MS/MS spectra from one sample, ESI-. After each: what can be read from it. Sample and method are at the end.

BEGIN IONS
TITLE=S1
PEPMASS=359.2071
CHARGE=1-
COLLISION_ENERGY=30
59.014 100 C2H3O2-
87.009 20 C3H3O3-
97.066 11 C6H9O-
212.055 10
END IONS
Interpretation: Composition C18H31O7-; not identified further. Retention 698 s.

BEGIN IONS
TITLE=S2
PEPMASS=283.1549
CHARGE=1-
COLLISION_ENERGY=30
83.050 100 C5H7O-
88.047 44
99.045 71 C5H7O2- (loss of C10H16O3)
240.745 43
283.156 97 precursor
END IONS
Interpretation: Composition C15H23O5-; not identified further. Retention 698 s.

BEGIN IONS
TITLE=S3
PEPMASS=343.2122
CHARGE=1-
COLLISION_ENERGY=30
59.014 100 C2H3O2-
81.024 23
337.351 22
END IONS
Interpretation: Composition C18H31O6-; not identified further. Retention 698 s.

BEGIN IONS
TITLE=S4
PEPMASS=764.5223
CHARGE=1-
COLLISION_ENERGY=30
140.012 4 C2H7NO4P-
259.243 6 C19H31-
281.249 56 C18H33O2-
303.233 100 C20H31O2-
304.236 5
478.293 9 C23H45NO7P-
764.527 7 precursor
END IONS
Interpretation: Head-group and chain ions give phosphatidylethanolamine: PE 18:1_20:4, C43H76NO8P, [M-H]-. Retention 698 s.

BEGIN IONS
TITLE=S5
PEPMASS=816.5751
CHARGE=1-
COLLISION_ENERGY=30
267.233 100 C17H31O2-
268.236 4
295.264 6 C19H35O2-
492.310 4 C24H47NO7P-
742.539 21 C41H77NO8P- (loss of C3H6O2)
END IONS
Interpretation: Level 3: PC 17:1_17:1 | C42H80NO8P | [M+CH3COO]-. Retention 699 s.

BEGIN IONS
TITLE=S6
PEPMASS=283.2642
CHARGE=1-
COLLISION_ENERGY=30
57.035 1 C3H5O-
83.051 1 C5H7O-
99.045 1 C5H7O2- (loss of C13H28)
239.200 1
283.264 100 precursor
END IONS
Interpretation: Composition C18H35O2-; not identified further. Likely class: Fatty Acyls. Possibly formed in the source. Retention 699 s.

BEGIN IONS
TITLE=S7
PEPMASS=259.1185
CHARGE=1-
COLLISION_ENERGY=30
51.934 11
57.034 13 C3H5O-
59.014 51 C2H3O2-
87.009 100 C3H3O3- (loss of C9H16O3)
99.045 20 C5H7O2- (loss of C7H12O4)
111.082 12 C7H11O- (loss of C5H8O5)
112.047 12
113.061 11 C6H9O2- (loss of C6H10O4)
143.072 19 C7H11O3- (loss of C5H8O3)
158.151 11
240.169 14
242.008 10
248.176 12
259.119 91 precursor
END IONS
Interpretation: Composition C12H19O6-; not identified further. Retention 699 s.

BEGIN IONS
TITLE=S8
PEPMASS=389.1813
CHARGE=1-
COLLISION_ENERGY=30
59.014 100 C2H3O2-
113.061 5 C6H9O2-
134.915 5
139.076 6 C8H11O2-
177.978 4
END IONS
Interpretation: Composition C18H29O9-; not identified further. Retention 699 s.

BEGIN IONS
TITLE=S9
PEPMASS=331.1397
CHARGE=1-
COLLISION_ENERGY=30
59.014 100 C2H3O2-
87.009 11 C3H3O3-
113.061 8 C6H9O2-
230.764 6
271.120 16
END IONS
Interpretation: Composition C15H23O8-; not identified further. Retention 699 s.

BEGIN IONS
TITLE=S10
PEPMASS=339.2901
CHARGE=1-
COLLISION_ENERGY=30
179.145 6 C12H19O- (loss of C9H20O2)
295.228 8 C18H31O3- (loss of C3H8)
296.238 7
339.291 100 precursor
END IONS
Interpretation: Composition C21H39O3-; not identified further. Retention 699 s.

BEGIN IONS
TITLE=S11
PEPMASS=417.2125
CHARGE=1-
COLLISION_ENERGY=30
58.979 8
59.014 100 C2H3O2-
87.009 15 C3H3O3-
113.061 12 C6H9O2-
143.072 11 C7H11O3-
172.047 9
308.725 8
342.118 9
END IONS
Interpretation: Composition C20H33O9-; not identified further. Retention 699 s.

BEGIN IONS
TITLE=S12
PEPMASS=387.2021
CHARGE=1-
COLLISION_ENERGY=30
59.014 100 C2H3O2-
87.009 30 C3H3O3-
99.045 15 C5H7O2-
177.972 15
329.747 15
387.201 20 precursor
END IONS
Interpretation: Composition C19H31O8-; not identified further. Retention 699 s.

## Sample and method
MS platform: Thermo Orbitrap ID-X Tribrid
Sample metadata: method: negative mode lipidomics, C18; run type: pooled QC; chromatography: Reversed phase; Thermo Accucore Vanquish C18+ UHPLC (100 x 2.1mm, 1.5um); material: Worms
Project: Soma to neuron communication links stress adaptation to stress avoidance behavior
